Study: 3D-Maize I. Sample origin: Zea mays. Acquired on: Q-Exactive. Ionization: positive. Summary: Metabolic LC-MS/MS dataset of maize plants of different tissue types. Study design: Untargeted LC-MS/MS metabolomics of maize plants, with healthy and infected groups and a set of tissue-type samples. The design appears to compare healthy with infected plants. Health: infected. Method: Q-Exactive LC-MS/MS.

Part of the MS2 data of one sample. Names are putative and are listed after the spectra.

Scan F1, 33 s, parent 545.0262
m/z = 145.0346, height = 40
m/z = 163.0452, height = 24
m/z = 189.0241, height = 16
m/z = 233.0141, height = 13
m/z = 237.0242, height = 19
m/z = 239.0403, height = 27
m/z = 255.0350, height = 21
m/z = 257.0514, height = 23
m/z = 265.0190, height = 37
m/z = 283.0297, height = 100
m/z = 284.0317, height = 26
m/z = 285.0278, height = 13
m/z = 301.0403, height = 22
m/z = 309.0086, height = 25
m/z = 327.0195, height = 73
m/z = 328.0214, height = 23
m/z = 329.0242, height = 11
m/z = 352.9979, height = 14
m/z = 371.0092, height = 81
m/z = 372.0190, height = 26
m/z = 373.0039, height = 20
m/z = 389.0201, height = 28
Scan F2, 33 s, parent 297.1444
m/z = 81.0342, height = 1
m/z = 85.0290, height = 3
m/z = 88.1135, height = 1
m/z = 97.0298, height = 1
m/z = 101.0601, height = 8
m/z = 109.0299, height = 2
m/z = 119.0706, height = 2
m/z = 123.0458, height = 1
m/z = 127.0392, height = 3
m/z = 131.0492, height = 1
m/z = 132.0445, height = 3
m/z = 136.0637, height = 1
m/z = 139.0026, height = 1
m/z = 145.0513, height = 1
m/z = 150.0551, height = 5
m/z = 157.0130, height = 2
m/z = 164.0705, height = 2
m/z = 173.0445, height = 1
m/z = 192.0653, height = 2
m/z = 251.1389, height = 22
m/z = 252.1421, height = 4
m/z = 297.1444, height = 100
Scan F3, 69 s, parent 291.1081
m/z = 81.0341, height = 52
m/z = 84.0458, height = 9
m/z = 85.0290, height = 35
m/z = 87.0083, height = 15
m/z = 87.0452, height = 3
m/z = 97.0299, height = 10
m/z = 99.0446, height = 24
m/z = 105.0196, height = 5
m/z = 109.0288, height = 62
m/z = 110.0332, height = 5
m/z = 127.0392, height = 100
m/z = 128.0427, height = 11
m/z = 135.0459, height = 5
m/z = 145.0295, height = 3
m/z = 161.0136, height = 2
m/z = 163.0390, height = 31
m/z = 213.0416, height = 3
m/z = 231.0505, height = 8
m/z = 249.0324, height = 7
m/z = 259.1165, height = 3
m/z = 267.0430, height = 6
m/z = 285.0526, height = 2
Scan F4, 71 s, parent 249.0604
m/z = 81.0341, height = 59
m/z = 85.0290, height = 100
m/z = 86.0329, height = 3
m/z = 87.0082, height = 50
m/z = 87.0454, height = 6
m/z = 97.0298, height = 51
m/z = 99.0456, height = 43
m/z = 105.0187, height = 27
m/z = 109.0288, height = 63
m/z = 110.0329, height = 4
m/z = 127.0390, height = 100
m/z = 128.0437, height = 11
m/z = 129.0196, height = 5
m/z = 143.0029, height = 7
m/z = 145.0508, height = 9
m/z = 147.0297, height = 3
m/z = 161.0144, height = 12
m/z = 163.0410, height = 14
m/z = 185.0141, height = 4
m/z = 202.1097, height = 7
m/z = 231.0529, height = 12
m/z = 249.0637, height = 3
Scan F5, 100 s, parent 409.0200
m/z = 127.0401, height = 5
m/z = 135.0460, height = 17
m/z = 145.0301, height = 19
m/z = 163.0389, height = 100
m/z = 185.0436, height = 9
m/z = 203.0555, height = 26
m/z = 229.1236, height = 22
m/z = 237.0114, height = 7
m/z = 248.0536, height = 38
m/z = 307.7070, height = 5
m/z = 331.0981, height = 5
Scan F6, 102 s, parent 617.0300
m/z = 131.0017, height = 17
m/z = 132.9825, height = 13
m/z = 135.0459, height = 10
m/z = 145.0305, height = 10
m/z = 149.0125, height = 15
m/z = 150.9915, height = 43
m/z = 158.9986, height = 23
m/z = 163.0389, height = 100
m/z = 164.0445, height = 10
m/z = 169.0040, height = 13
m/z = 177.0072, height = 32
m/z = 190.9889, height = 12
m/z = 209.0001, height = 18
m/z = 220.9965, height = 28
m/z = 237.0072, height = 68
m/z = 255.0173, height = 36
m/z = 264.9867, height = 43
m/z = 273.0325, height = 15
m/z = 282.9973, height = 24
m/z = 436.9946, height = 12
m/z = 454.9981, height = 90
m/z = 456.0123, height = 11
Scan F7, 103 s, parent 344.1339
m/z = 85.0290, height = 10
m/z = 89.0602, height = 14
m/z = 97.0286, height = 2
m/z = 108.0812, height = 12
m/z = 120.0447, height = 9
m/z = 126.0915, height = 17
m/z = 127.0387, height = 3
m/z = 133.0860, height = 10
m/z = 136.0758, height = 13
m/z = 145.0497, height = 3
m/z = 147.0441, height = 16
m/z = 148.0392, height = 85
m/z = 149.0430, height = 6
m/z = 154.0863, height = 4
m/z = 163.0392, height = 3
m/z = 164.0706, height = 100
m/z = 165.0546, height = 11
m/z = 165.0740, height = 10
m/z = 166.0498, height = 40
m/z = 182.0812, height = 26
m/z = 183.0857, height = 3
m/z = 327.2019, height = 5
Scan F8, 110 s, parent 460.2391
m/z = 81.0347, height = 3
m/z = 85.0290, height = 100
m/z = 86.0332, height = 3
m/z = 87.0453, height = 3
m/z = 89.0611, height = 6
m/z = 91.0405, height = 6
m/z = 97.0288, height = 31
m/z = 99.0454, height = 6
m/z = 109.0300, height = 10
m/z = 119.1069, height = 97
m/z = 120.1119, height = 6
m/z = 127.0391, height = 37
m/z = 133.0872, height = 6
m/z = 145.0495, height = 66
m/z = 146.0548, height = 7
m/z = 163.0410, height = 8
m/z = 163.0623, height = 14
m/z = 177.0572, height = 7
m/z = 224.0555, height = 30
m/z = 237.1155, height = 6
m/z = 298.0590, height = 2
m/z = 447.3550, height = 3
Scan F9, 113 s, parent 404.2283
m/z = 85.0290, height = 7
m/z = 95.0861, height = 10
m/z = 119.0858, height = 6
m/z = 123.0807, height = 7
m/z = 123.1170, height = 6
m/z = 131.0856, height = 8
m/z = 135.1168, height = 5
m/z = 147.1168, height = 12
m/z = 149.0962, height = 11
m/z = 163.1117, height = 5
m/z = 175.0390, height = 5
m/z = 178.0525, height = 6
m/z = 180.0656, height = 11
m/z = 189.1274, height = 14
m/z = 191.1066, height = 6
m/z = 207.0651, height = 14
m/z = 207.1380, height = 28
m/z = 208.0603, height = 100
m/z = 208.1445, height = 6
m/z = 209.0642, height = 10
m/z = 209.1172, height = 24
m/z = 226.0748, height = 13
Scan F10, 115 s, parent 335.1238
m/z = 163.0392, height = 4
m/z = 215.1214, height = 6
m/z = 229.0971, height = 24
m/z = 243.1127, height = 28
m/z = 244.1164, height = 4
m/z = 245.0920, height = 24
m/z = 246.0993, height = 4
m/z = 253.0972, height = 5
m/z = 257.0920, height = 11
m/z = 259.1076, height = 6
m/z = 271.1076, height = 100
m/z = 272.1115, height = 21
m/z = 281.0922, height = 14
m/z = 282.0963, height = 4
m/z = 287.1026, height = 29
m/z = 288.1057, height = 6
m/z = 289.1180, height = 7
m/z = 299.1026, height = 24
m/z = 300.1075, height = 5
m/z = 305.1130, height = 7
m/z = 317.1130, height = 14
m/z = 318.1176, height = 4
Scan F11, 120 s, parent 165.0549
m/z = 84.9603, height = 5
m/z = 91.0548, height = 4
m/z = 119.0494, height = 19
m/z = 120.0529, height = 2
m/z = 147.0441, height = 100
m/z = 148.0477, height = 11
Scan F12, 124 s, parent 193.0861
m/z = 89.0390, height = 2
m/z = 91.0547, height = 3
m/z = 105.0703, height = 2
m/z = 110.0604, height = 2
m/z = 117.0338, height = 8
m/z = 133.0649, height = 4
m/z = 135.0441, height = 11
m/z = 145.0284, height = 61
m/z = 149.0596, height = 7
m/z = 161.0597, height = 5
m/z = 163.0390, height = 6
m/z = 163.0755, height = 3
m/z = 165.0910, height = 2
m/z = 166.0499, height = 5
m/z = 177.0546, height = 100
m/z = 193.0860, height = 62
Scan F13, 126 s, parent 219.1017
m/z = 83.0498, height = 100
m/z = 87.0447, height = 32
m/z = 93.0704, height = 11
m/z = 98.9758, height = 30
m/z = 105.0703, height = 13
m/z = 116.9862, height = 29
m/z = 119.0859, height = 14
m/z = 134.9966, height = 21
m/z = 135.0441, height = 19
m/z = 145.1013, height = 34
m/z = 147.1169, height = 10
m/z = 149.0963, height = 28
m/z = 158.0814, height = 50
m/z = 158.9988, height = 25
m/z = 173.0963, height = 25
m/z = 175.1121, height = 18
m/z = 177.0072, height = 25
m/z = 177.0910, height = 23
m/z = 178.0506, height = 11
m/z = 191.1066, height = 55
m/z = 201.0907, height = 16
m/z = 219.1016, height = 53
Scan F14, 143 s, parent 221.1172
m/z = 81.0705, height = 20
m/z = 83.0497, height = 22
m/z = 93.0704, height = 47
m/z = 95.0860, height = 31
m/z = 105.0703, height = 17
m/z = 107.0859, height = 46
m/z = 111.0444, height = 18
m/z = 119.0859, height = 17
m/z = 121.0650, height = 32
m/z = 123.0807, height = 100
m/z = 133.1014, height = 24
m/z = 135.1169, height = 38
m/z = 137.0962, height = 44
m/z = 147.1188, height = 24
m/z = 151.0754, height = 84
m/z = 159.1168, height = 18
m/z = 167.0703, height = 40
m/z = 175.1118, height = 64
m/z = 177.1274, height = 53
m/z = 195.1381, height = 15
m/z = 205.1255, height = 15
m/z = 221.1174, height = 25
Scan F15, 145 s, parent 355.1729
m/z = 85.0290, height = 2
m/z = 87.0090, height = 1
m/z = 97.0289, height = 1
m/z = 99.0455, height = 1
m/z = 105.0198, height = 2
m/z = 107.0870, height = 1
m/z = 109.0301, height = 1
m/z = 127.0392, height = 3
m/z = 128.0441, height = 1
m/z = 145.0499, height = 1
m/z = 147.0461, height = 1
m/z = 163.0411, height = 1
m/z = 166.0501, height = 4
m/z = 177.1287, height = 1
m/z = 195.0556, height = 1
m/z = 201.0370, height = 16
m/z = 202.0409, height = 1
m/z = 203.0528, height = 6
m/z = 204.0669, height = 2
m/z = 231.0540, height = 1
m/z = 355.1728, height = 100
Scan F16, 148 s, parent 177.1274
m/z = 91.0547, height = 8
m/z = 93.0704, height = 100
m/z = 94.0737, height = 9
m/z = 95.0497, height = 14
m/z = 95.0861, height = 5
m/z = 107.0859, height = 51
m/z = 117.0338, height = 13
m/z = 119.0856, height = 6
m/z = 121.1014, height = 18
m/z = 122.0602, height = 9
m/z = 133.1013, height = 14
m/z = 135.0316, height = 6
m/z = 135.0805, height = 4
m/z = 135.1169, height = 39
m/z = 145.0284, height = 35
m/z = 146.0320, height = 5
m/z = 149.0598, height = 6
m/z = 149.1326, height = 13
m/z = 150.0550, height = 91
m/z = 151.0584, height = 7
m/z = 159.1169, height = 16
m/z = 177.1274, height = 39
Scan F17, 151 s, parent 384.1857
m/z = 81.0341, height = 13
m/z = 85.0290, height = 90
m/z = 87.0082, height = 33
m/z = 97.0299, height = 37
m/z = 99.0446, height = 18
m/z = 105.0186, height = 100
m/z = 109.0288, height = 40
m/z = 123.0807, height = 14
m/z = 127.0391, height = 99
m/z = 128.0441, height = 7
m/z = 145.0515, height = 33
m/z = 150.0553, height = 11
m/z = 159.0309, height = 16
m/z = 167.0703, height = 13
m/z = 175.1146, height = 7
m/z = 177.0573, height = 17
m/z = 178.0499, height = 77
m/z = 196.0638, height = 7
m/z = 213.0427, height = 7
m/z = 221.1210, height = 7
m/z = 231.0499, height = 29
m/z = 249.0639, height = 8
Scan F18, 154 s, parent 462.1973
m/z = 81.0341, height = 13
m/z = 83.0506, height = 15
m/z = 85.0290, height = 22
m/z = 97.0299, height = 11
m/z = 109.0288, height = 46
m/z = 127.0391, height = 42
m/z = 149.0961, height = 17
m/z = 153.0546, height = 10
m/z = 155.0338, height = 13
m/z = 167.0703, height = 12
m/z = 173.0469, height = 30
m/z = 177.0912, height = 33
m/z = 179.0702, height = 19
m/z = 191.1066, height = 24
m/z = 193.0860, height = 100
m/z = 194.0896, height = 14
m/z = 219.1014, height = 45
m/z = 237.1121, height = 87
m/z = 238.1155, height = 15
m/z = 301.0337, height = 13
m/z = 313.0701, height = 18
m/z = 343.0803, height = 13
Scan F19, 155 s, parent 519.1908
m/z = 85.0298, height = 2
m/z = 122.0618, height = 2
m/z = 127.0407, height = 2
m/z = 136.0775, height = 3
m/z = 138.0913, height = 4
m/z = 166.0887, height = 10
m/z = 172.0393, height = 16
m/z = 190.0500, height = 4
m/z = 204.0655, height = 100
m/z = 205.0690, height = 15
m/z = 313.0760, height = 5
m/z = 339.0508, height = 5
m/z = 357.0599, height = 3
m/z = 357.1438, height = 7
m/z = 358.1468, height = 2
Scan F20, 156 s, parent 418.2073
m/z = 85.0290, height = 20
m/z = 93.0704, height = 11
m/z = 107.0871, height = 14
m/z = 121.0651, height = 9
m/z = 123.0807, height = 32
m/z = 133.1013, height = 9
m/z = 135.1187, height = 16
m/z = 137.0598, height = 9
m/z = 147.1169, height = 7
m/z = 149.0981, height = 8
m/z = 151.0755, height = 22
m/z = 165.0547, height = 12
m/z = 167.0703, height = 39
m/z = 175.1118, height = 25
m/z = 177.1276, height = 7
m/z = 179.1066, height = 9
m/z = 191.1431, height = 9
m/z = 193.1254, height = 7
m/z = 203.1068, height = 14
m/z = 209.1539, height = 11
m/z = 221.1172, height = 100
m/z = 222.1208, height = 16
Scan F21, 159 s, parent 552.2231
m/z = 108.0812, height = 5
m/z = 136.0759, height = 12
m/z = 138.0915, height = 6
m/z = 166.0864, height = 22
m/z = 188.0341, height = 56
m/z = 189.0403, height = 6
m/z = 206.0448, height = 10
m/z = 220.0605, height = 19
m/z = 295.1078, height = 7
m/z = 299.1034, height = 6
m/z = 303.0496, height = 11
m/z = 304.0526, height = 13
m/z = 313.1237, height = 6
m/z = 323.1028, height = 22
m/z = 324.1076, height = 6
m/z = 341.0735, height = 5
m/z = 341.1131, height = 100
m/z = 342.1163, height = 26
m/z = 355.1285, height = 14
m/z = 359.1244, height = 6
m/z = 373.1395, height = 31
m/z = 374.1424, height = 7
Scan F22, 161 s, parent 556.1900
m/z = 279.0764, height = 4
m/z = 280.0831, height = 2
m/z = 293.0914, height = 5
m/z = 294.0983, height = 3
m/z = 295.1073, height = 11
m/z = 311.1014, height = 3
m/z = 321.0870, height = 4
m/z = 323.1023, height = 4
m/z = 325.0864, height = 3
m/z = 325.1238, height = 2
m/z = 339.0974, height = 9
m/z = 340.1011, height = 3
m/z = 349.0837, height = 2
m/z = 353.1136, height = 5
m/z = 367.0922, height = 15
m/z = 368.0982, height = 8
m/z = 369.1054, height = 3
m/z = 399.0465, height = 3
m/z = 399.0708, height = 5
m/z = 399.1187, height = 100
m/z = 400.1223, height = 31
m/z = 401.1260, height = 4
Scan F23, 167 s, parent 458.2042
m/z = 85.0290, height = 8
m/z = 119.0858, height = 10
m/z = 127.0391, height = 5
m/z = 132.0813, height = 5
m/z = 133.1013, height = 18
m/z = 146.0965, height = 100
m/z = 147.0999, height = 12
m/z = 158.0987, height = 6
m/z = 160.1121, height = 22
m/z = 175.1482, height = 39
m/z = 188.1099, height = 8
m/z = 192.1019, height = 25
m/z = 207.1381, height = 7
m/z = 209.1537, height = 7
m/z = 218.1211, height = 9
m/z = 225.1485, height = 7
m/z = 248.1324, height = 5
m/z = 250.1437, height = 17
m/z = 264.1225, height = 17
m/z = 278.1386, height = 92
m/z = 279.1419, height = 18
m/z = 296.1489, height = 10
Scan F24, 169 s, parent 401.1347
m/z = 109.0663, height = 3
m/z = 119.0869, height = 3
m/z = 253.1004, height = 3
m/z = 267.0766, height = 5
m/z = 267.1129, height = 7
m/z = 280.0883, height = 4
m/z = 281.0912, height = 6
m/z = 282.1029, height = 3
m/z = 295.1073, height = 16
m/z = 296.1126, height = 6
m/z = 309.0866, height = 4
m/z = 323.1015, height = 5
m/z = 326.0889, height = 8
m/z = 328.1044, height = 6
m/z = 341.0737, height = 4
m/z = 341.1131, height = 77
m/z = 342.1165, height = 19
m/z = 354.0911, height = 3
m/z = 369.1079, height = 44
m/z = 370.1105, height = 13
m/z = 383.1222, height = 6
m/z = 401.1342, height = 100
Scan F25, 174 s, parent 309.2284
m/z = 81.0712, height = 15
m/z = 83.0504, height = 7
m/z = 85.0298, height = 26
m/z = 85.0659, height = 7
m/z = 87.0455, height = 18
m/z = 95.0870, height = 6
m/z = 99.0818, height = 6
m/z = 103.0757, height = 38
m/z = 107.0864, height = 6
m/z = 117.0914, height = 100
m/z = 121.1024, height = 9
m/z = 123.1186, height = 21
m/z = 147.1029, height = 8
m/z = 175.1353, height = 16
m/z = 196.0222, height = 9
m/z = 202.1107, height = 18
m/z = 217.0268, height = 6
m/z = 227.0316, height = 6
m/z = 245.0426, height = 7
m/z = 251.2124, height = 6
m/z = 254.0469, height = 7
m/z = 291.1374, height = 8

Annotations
F1 (545.0262): No confident match or formula.
F2 (297.1444): Ion formula probably C14H21N2O5+.
Chance of each structure for C14H20N2O5 [M+H]+: CCCCCNC(Cc1ccc(O)c([N+](=O)[O-])c1)C(=O)O (in silico) (6%); CCCC(C)NC(Cc1ccc(O)c([N+](=O)[O-])c1)C(=O)O (4%); not listed (90%)
Fragment ions: m/z 297.1444 precursor; m/z 251.1389 C13H19N2O3+ loss of CH2O2; m/z 192.0653 C10H10NO3+ loss of C4H11NO2; m/z 173.0445 C7H9O5+ loss of C7H12N2; m/z 164.0705 C9H10NO2+ loss of C5H11NO3; m/z 157.0130 C6H5O5+ loss of C8H16N2; m/z 150.0551 C8H8NO2+ loss of C6H13NO3; m/z 132.0445 C8H6NO+ loss of C6H15NO4; m/z 131.0492 C9H7O+ loss of C5H14N2O4; m/z 127.0392 C6H7O3+ loss of C8H14N2O2; m/z 119.0706 C5H11O3+ loss of C9H10N2O2; m/z 101.0601 C5H9O2+ loss of C9H12N2O3; m/z 85.0290 C4H5O2+; m/z 81.0342 C5H5O+
F3 (291.1081): The ion is C12H19O8+. Class: Organooxygen compounds.
Chance of each structure for C12H20O9 [M+H-H2O]+: CC(C)OC1OC(COC(=O)CC(=O)O)C(O)C(O)C1O (in silico) (18%); not listed (82%)
Fragment ions: m/z 231.0505 C9H11O7+ loss of C3H8O; m/z 163.0390 C9H7O3+ loss of C3H12O5; m/z 127.0392 C6H7O3+ loss of C6H12O5; m/z 109.0288 C6H5O2+ loss of C6H14O6; m/z 99.0446 C5H7O2+ loss of C7H12O6; m/z 87.0083 C3H3O3+; m/z 85.0290 C4H5O2+; m/z 81.0341 C5H5O+
F4 (249.0604): The ion is C9H13O8+.
Chance of each structure: O=C(O)CC(=O)OCC1OC(O)C(O)C(O)C1O as [M+H-H2O]+ (21%); O=C1CC(=O)OC2C(O)C(O)OC(CO1)C2O as [M+H]+ (3%); not listed (76%)
Fragment ions: m/z 249.0637 precursor; m/z 145.0508 C6H9O4+ loss of C3H4O4; m/z 127.0390 C6H7O3+ loss of C3H6O5; m/z 109.0288 C6H5O2+ loss of C3H8O6; m/z 105.0187 C3H5O4+ loss of C6H8O4; m/z 87.0082 C3H3O3+ loss of C6H10O5; m/z 85.0290 C4H5O2+ loss of C5H8O6; m/z 81.0341 C5H5O+ loss of C4H8O7
F5 (409.0200): Unassigned.
F6 (617.0300): No confident match or formula.
F7 (344.1339): The ion is C15H22NO8+.
Fragment ions: m/z 182.0812 C9H12NO3+ loss of C6H10O5; m/z 166.0498 C8H8NO3+ loss of C7H14O5; m/z 165.0546 C9H9O3+ loss of C6H13NO5; m/z 164.0706 C9H10NO2+ loss of C6H12O6; m/z 154.0863 C8H12NO2+ loss of C7H10O6; m/z 147.0441 C9H7O2+ loss of C6H15NO6; m/z 133.0860 C6H13O3+; m/z 89.0602 C4H9O2+; m/z 85.0290 C4H5O2+
F8 (460.2391): The ion is C18H38NO12+.
Fragment ions: m/z 224.0555 C10H10NO5+; m/z 163.0623 C9H9NO2+•; m/z 145.0495 C6H9O4+; m/z 127.0391 C6H7O3+; m/z 119.1069 C6H15O2+; m/z 97.0288 C5H5O2+; m/z 85.0290 C4H5O2+
F9 (404.2283): The ion is C19H34NO8+.
Fragment ions: m/z 209.1172 C12H17O3+ loss of C7H17NO5; m/z 208.0603 C10H10NO4+ loss of C9H24O4; m/z 207.1380 C13H19O2+ loss of C6H15NO6; m/z 207.0651 C11H11O4+ loss of C8H23NO4; m/z 191.1066 C12H15O2+; m/z 189.1274 C13H17O+; m/z 180.0656 C9H10NO3+; m/z 175.0390 C10H7O3+; m/z 163.1117 C11H15O+; m/z 149.0962 C10H13O+; m/z 147.1168 C11H15+; m/z 135.1168 C10H15+; m/z 131.0856 C10H11+; m/z 123.1170 C9H15+; m/z 123.0807 C8H11O+; m/z 119.0858 C9H11+; m/z 95.0861 C7H11+; m/z 85.0290 C4H5O2+
F10 (335.1238): The ion is C16H19N2O6+.
Fragment ions: m/z 317.1130 C16H17N2O5+ loss of H2O; m/z 305.1130 C15H17N2O5+ loss of CH2O; m/z 299.1026 C16H15N2O4+ loss of 2 H2O; m/z 289.1180 C15H17N2O4+ loss of CH2O2; m/z 287.1026 C15H15N2O4+ loss of CH4O2; m/z 281.0922 C16H13N2O3+ loss of 3 H2O; m/z 271.1076 C15H15N2O3+ loss of CH2O2 + H2O; m/z 259.1076 C14H15N2O3+ loss of C2H4O3; m/z 257.0920 C14H13N2O3+ loss of C2H6O3; m/z 253.0972 C15H13N2O2+ loss of CH6O4; m/z 245.0920 C13H13N2O3+ loss of C3H6O3; m/z 243.1127 C14H15N2O2+ loss of C2H4O4; m/z 229.0971 C13H13N2O2+ loss of C3H6O4
F11 (165.0549): [M+H]+, C9H8O3, C(=Cc1ccc(O)cc1)C(=O)O, p-coumaric acid [level 2].
Fragment ions: m/z 147.0441 C9H7O2+ coumaroyl acylium; m/z 119.0494 C8H7O+ loss of CH2O2; m/z 91.0548 C7H7+ benzyl/tropylium
F12 (193.0861): The ion is C11H13O3+.
Fragment ions: m/z 193.0860 precursor; m/z 177.0546 C10H9O3+ loss of CH4; m/z 163.0390 C9H7O3+ loss of C2H6; m/z 161.0597 C10H9O2+ loss of CH4O; m/z 149.0596 C9H9O2+ loss of C2H4O; m/z 145.0284 C9H5O2+ loss of C2H8O; m/z 135.0441 C8H7O2+ loss of C3H6O; m/z 117.0338 C8H5O+ loss of C3H8O2
F13 (219.1017): The ion is C13H15O3+.
Chance of each structure for C13H16O4 [M+H-H2O]+: CC1(C)CC(=O)C2=C(C1)OC1(C)OC(=O)CC21 (10%); CC1(C)CC(=O)C2=C(C1)OC1OC(=O)CC21C (10%); Waol A FD-211, CC=CC1OC2C(=CC1O)C(=O)OC2C=CC (3%); not listed (77%)
Fragment ions: m/z 219.1016 precursor; m/z 201.0907 C13H13O2+ loss of H2O; m/z 191.1066 C12H15O2+ loss of CO; m/z 177.0910 C11H13O2+ loss of C2H2O; m/z 175.1121 C12H15O+ loss of CO2; m/z 173.0963 C12H13O+ loss of CH2O2; m/z 149.0963 C10H13O+ loss of C3H2O2; m/z 147.1169 C11H15+ loss of C2O3; m/z 145.1013 C11H13+ loss of C2H2O3; m/z 135.0441 C8H7O2+ loss of C5H8O; m/z 119.0859 C9H11+ loss of C4H4O3; m/z 105.0703 C8H9+ loss of C5H6O3; m/z 93.0704 C7H9+ loss of C6H6O3; m/z 87.0447 C4H7O2+ loss of C9H8O; m/z 83.0498 C5H7O+ loss of C8H8O2
F14 (221.1172): The ion is C13H17O3+.
Fragment ions: m/z 221.1174 precursor; m/z 177.1274 C12H17O+ loss of CO2; m/z 175.1118 C12H15O+ loss of CH2O2; m/z 167.0703 C9H11O3+ loss of C4H6; m/z 159.1168 C12H15+ loss of CH2O3; m/z 151.0754 C9H11O2+ loss of C4H6O; m/z 137.0962 C9H13O+ loss of C4H4O2; m/z 135.1169 C10H15+ loss of C3H2O3; m/z 133.1014 C10H13+ loss of C3H4O3; m/z 123.0807 C8H11O+ loss of C5H6O2; m/z 121.0650 C8H9O+ loss of C5H8O2; m/z 119.0859 C9H11+ loss of C4H6O3; m/z 111.0444 C6H7O2+ loss of C7H10O; m/z 107.0859 C8H11+ loss of C5H6O3; m/z 105.0703 C8H9+ loss of C5H8O3; m/z 95.0860 C7H11+ loss of C6H6O3; m/z 93.0704 C7H9+ loss of C6H8O3; m/z 83.0497 C5H7O+ loss of C8H10O2; m/z 81.0705 C6H9+ loss of C7H8O3
F15 (355.1729): Likely formula C16H28O7 ([M+Na]+, ion C16H28NaO7+).
Fragment ions: m/z 355.1728 precursor; m/z 203.0528 C6H12NaO6+ loss of C10H16O; m/z 201.0370 C6H10NaO6+ loss of C10H18O; m/z 145.0499 C6H9O4+; m/z 127.0392 C6H7O3+; m/z 97.0289 C5H5O2+; m/z 85.0290 C4H5O2+
F16 (177.1274): The ion is C12H17O+.
Fragment ions: m/z 177.1274 precursor; m/z 159.1169 C12H15+ loss of H2O; m/z 149.1326 C11H17+ loss of CO; m/z 135.1169 C10H15+ loss of C2H2O; m/z 135.0805 C9H11O+ loss of C3H6; m/z 133.1013 C10H13+ loss of C2H4O; m/z 121.1014 C9H13+ loss of C3H4O; m/z 119.0856 C9H11+ loss of C3H6O; m/z 107.0859 C8H11+ loss of C4H6O; m/z 95.0861 C7H11+ loss of C5H6O; m/z 95.0497 C6H7O+ loss of C6H10; m/z 93.0704 C7H9+ loss of C5H8O; m/z 91.0547 C7H7+ loss of C5H10O
F17 (384.1857): The ion is C15H30NO10+.
Fragment ions: m/z 178.0499 C9H8NO3+; m/z 177.0573 C13H7N+•; m/z 167.0703 C9H11O3+; m/z 159.0309 C9H5NO2+•; m/z 150.0553 C8H8NO2+; m/z 127.0391 C6H7O3+; m/z 123.0807 C8H11O+; m/z 109.0288 C6H5O2+; m/z 105.0186 C3H5O4+; m/z 99.0446 C5H7O2+; m/z 87.0082 C3H3O3+; m/z 85.0290 C4H5O2+; m/z 81.0341 C5H5O+
F18 (462.1973): The ion is C20H32NO11+.
Fragment ions: m/z 237.1121 C13H17O4+; m/z 219.1014 C13H15O3+; m/z 193.0860 C11H13O3+; m/z 191.1066 C12H15O2+; m/z 179.0702 C10H11O3+; m/z 177.0912 C11H13O2+; m/z 173.0469 C10H7NO2+•; m/z 167.0703 C9H11O3+; m/z 155.0338 C7H7O4+; m/z 153.0546 C8H9O3+; m/z 149.0961 C10H13O+; m/z 127.0391 C6H7O3+; m/z 109.0288 C6H5O2+; m/z 85.0290 C4H5O2+; m/z 81.0341 C5H5O+
F19 (519.1908): Not annotated.
F20 (418.2073): Likely formula C19H28O9 ([M+NH4]+, ion C19H32NO9+).
Fragment ions: m/z 221.1172 C13H17O3+ loss of C6H15NO6; m/z 209.1539 C13H21O2+; m/z 203.1068 C13H15O2+; m/z 191.1431 C13H19O+; m/z 179.1066 C11H15O2+; m/z 177.1276 C12H17O+; m/z 175.1118 C12H15O+; m/z 167.0703 C9H11O3+; m/z 165.0547 C9H9O3+; m/z 151.0755 C9H11O2+; m/z 147.1169 C11H15+; m/z 137.0598 C8H9O2+; m/z 133.1013 C10H13+; m/z 123.0807 C8H11O+; m/z 121.0651 C8H9O+; m/z 93.0704 C7H9+; m/z 85.0290 C4H5O2+
F21 (552.2231): Not annotated.
F22 (556.1900): Unassigned.
F23 (458.2042): Likely formula C21H31NO10 ([M+H]+, ion C21H32NO10+).
Fragment ions: m/z 296.1489 C15H22NO5+ loss of C6H10O5; m/z 278.1386 C15H20NO4+ loss of C6H12O6; m/z 264.1225 C14H18NO4+ loss of C7H14O6; m/z 250.1437 C14H20NO3+; m/z 225.1485 C13H21O3+; m/z 209.1537 C13H21O2+; m/z 207.1381 C13H19O2+; m/z 192.1019 C11H14NO2+; m/z 175.1482 C13H19+; m/z 160.1121 C11H14N+; m/z 146.0965 C10H12N+; m/z 133.1013 C10H13+; m/z 132.0813 C9H10N+; m/z 127.0391 C6H7O3+; m/z 119.0858 C9H11+; m/z 85.0290 C4H5O2+
F24 (401.1347): Precursor ion composition C21H22FN2O3S+; no structure assigned.
Fragment ions: m/z 401.1342 precursor; m/z 383.1222 C21H20FN2O2S+ loss of H2O; m/z 369.1079 C20H18FN2O2S+ loss of CH4O; m/z 341.1131 C19H18FN2OS+ loss of C2H4O2; m/z 323.1015 C19H16FN2S+ loss of C2H6O3; m/z 309.0866 C18H14FN2S+ loss of C3H8O3; m/z 295.1073 C17H15N2O3+ loss of C4H7FS; m/z 281.0912 C16H13N2O3+ loss of C5H9FS; m/z 267.1129 C16H15N2O2+ loss of C5H7FOS; m/z 267.0766 C15H11N2O3+ loss of C6H11FS; m/z 119.0869 C6H12FO+
F25 (309.2284): Likely formula C15H32O6 ([M+H]+, ion C15H33O6+).
Fragment ions: m/z 147.1029 C7H15O3+ loss of C8H18O3; m/z 121.1024 C9H13+ loss of C6H20O6; m/z 117.0914 C6H13O2+ loss of C9H20O4; m/z 107.0864 C8H11+; m/z 103.0757 C5H11O2+; m/z 85.0659 C5H9O+
